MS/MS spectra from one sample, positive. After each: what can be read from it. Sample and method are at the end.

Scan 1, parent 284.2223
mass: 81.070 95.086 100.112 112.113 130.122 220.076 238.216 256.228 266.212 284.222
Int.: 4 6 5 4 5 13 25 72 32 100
assignment: [C6H9+] [C7H11+] [C6H14N+] [C7H14N+] [C7H16NO+] - [C15H28NO+ loss of CH2O2] [C15H30NO2+ loss of CO] [C16H28NO2+ loss of H2O] [precursor]
-> The ion is C16H30NO3+. Retention 277 s.

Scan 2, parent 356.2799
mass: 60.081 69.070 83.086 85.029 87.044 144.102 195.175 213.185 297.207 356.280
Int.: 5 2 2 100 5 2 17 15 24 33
assignment: [C3H10N+] - - [C4H5O2+] [C4H7O2+] - [C13H23O+] [C13H25O2+] [C17H29O4+ loss of C3H9N] [precursor]
-> CAR 13:1, C20H37NO4, [M+H]+; acylcarnitine by its class-specific fragments. Retention 277 s.

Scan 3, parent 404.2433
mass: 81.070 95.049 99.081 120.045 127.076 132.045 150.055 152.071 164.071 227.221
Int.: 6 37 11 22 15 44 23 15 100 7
assignment: [C6H9+] [C6H7O+] [C6H11O+] [C7H6NO+] [C7H11O2+] [C8H6NO+] [C8H8NO2+] [C8H10NO2+] [C9H10NO2+] -
-> C23H34NO5+; most likely C23H33NO5 as [M+H]+. No structure assigned. Retention 278 s.

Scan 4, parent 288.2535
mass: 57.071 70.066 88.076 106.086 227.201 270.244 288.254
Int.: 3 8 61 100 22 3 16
assignment: [C4H9+] [C4H8N+] [C4H10NO+] [C4H12NO2+] [C14H27O2+ loss of C2H7NO] [C16H32NO2+ loss of H2O] [precursor]
-> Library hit: Lauryl diethanolamide; C16H33NO3; [M+H]+; CCCCCCCCCCCC(=O)N(CCO)CCO. The spectrum does not place double bonds or branches. Compound class: Lipids and lipid-like molecules > Fatty Acyls. Retention 284 s.

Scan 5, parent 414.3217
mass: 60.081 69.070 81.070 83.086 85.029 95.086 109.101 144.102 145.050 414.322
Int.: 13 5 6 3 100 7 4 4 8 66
assignment: [C3H10N+] [C5H9+] [C6H9+] - [C4H5O2+] [C7H11+] - [C7H14NO2+] [C6H9O4+] [precursor]
-> acylcarnitine; CAR 16:1;O; C23H43NO5; [M+H]+. Retention 287 s.

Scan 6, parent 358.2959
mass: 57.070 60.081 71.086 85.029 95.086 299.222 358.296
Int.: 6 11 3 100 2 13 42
assignment: [C4H9+] [C3H10N+] - [C4H5O2+] - [C17H31O4+ loss of C3H9N] [precursor]
-> Level 3: CAR 13:0 | C20H39NO4 | [M+H]+. Retention 288 s.

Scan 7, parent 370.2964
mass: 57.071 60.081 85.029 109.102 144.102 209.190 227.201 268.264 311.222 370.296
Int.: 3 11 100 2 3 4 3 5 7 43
assignment: - [C3H10N+] [C4H5O2+] - - - - [C17H34NO+] [C18H31O4+ loss of C3H9N] [precursor]
-> acylcarnitine; CAR 14:1; C21H39NO4; [M+H]+. Retention 294 s.

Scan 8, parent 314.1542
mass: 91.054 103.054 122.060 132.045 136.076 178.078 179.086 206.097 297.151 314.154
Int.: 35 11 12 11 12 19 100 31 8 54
assignment: [C7H7+] [C8H7+] [C7H8NO+] [C8H6NO+] [C8H10NO+] [C14H10+•] [C14H11+] [C15H12N+] - [precursor]
-> C22H20NO+; most likely C22H19NO as [M+H]+. No structure assigned. Retention 297 s.

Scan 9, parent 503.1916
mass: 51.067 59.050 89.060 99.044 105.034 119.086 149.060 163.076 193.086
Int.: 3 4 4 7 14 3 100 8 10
assignment: - - - [C5H7O2+] [C7H5O+] - [C9H9O2+] [C10H11O2+] [C11H13O3+]
-> Tentative composition C26H31O10+. Class: Benzene and substituted derivatives. Retention 300 s.

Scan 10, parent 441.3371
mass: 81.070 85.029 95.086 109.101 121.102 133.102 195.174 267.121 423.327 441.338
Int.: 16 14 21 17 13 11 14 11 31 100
assignment: [C6H9+] [C4H5O2+] [C7H11+] [C8H13+] [C9H13+] [C10H13+] [C13H23O+] - [C29H43O2+ loss of H2O] [precursor]
-> The ion is C29H45O3+. Retention 303 s.

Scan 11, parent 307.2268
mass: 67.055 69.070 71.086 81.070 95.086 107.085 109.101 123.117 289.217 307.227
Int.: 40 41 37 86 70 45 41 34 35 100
assignment: [C5H7+] [C5H9+] [C5H11+] [C6H9+] [C7H11+] [C8H11+] [C8H13+] [C9H15+] [C19H29O2+ loss of H2O] [precursor]
-> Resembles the [M+H-2H2O]+ spectrum of 8-hydroxy-8-(3-octyloxiran-2-yl)octanoic acid (CCCCCCCCC1OC1C(O)CCCCCCC(=O)O, m/z 279.2319); the precursor differs by +CO. That gives C19H31O3+. The scaffold is a hypothesis. Retention 304 s.

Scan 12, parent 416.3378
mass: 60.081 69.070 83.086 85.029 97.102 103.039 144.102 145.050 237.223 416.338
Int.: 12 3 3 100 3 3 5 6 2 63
assignment: [C3H10N+] - - [C4H5O2+] - - [C7H14NO2+] [C6H9O4+] - [precursor]
-> Fragments are those of a acylcarnitine. Mass fits CAR 16:0;O, C23H45NO5, as [M+H]+. Retention 305 s.

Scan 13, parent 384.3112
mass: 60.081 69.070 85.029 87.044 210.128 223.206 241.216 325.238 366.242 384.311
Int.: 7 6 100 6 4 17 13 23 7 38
assignment: [C3H10N+] [C5H9+] [C4H5O2+] [C4H7O2+] - [C15H27O+] [C15H29O2+] [C19H33O4+ loss of C3H9N] - [precursor]
-> Level 3: CAR 15:1 | C22H41NO4 | [M+H]+. Retention 309 s.

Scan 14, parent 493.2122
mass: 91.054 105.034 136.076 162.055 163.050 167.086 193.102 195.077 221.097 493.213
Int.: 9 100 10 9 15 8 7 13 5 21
assignment: [C7H7+] [C7H5O+] [C8H10NO+] [C9H8NO2+] [C8H7N2O2+] [C13H11+] [C15H13+] [C9H11N2O3+] [C16H13O+] [precursor]
-> The ion is C31H29N2O4+. Retention 311 s.

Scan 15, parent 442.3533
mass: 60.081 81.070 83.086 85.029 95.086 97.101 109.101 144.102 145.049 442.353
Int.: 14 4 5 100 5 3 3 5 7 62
assignment: [C3H10N+] - [C6H11+] [C4H5O2+] [C7H11+] - - [C7H14NO2+] [C6H9O4+] [precursor]
-> acylcarnitine; CAR 18:1;O; C25H47NO5; [M+H]+. Only the carbons, unsaturation and extra oxygens of the chain are known. Retention 313 s.

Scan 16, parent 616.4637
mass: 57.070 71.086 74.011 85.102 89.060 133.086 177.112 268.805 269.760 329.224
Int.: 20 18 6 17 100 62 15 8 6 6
assignment: [C4H9+] [C5H11+] - [C6H13+] [C4H9O2+] [C6H13O3+] [C8H17O4+] - - -
-> C30H66NO11+; most likely C30H62O11 as [M+NH4]+. No structure assigned. Class: Organooxygen compounds. Retention 315 s.
Chance of each structure for C30H62O11 [M+NH4]+: CCCCCCCCCCOCCOCCOCCOCCOCCOCCOCCOCCOCCOCCO, p=46%; other, p=54%

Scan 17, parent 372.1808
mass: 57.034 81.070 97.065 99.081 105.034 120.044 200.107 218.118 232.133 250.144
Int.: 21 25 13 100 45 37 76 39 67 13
assignment: [C3H5O+] [C6H9+] [C6H9O+] [C6H11O+] [C7H5O+] [C7H6NO+] [C13H14NO+] [C13H16NO2+] [C14H18NO2+] [C14H20NO3+]
-> The ion is C21H26NO5+. Class: Benzene and substituted derivatives. Retention 315 s.

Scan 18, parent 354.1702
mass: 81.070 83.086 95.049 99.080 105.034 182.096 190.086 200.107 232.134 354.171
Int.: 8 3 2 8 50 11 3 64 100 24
assignment: [C6H9+] - - [C6H11O+] [C7H5O+] [C13H12N+] - [C13H14NO+] [C14H18NO2+] [precursor]
-> The ion is C21H24NO4+. Retention 316 s.

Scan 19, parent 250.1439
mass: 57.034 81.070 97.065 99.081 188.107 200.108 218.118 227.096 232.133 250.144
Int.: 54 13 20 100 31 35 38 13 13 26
assignment: [C3H5O+] [C6H9+] [C6H9O+] [C6H11O+] [C12H14NO+ loss of C2H6O2] [C13H14NO+ loss of CH6O2] [C13H16NO2+ loss of CH4O] - [C14H18NO2+ loss of H2O] [precursor]
-> The ion is C14H20NO3+. Class: Benzene and substituted derivatives. Retention 316 s.

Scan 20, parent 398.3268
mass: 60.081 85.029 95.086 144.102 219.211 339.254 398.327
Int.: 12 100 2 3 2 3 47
assignment: [C3H10N+] [C4H5O2+] - - - - [precursor]
-> The ion is C23H44NO4+. Class: Fatty Acyls. Retention 316 s.

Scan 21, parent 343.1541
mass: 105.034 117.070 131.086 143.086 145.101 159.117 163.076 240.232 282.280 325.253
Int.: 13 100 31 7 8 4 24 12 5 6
assignment: [C7H5O+] [C9H9+] [C10H11+] [C11H11+] [C11H13+] [C12H15+] [C10H11O2+] - - -
-> The ion is C20H23O5+. Retention 317 s.

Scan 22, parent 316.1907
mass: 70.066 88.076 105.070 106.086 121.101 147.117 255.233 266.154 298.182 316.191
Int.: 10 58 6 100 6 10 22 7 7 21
assignment: [C4H8N+] [C4H10NO+] [C8H9+] [C4H12NO2+] [C9H13+] [C11H15+] - [C18H20NO+ loss of CH6O2] - [precursor]
-> C19H26NO3+; most likely C19H25NO3 as [M+H]+. No structure assigned. Retention 318 s.

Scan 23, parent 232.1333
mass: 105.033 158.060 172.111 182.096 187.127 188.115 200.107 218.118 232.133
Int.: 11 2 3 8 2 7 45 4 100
assignment: [C7H5O+] [C10H8NO+ loss of C4H10O] [C12H14N+ loss of C2H4O2] [C13H12N+ loss of CH6O2] - - [C13H14NO+ loss of CH4O] [C13H16NO2+ loss of CH2] [precursor]
-> The ion is C14H18NO2+. Retention 322 s.
Chance of each structure for C14H17NO2 [M+H]+: methyl 2,2,4-trimethyl-1H-quinoline-8-carboxylate, COC(=O)c1cccc2c1NC(C)(C)C=C2C, p=18%; COC(=O)c1ccccc1N=C1CCCCC1 (in silico), p=7%; other, p=75%

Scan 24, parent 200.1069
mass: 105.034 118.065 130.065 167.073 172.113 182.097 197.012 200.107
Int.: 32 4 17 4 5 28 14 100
assignment: [C7H5O+ loss of C6H9N] [C8H8N+ loss of C5H6O] [C9H8N+ loss of C4H6O] [C12H9N+•] [C12H14N+ loss of CO] [C13H12N+ loss of H2O] - [precursor]
-> The ion is C13H14NO+. Retention 323 s.

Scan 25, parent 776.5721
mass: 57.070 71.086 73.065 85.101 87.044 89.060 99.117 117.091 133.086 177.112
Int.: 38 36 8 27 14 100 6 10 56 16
assignment: [C4H9+] [C5H11+] [C4H9O+] [C6H13+] [C4H7O2+] [C4H9O2+] [C7H15+] [C6H13O2+] [C6H13O3+] [C8H17O4+]
-> C38H82NO14+; most likely C38H78O14 as [M+NH4]+. No structure assigned. Retention 334 s.
Chance of each structure for C38H78O14 [M+NH4]+: CCCCCCCCCCCCOCCOCCOCCOCCOCCOCCOCCOCCOCCOCCOCCOCCOCCO, p=47%; other, p=53%

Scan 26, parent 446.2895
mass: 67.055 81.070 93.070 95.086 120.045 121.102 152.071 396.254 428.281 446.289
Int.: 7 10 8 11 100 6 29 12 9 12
assignment: [C5H7+] [C6H9+] [C7H9+] [C7H11+] [C7H6NO+] [C9H13+] [C8H10NO2+] [C25H34NO3+ loss of CH6O2] [C26H38NO4+ loss of H2O] [precursor]
-> Precursor ion composition C26H40NO5+; no structure assigned. Retention 351 s.

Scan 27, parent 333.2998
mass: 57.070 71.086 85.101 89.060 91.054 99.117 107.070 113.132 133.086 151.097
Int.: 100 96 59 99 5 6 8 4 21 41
assignment: [C4H9+] [C5H11+] [C6H13+] - [C7H7+] [C7H15+] [C4H11O3+] - - [C6H15O4+]
-> The ion is C19H41O4+. Retention 352 s.

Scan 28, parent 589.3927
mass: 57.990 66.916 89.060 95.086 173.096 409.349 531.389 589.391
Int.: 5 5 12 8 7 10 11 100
assignment: - - [C4H9O2+] [C7H11+] [C12H13O+] - - [precursor]
-> C29H58NaO10+; most likely C29H58O10 as [M+Na]+. No structure assigned. Class: Carboxylic acids and derivatives. Another ion of the same compound would help confirm this. Retention 353 s.

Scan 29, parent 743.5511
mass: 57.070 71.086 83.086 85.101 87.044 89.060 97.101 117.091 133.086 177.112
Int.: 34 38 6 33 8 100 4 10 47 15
assignment: [C4H9+] [C5H11+] [C6H11+] [C6H13+] [C4H7O2+] [C4H9O2+] [C7H13+] [C6H13O2+] [C6H13O3+] [C8H17O4+]
-> C38H79O13+; most likely C38H78O13 as [M+H]+. No structure assigned. Class: Organooxygen compounds. Retention 357 s.
Chance of each structure for C38H78O13 [M+H]+: CCCCCCCCCCCCCCOCCOCCOCCOCCOCCOCCOCCOCCOCCOCCOCCOCCO, p=48%; other, p=52%

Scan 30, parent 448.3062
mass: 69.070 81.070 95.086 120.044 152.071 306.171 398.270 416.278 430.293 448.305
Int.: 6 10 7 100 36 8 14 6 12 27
assignment: [C5H9+] [C6H9+] [C7H11+] [C7H6NO+] [C8H10NO2+] [C17H24NO4+] [C25H36NO3+ loss of CH6O2] - - [precursor]
-> The ion is C26H42NO5+. Retention 366 s.

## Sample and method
Source: Homo sapiens
Mass spectrometer: Q Exactive
This injection: extract: ethanol-water (1:1); method: C18 reverse phase, positive ESI, Q Exactive; clinical group: Staphylococcus aureus device infection; material: skin swab; treatment: bacteriophage therapy with antibiotics; time: day 23
Project: Bacteriophage
Keywords: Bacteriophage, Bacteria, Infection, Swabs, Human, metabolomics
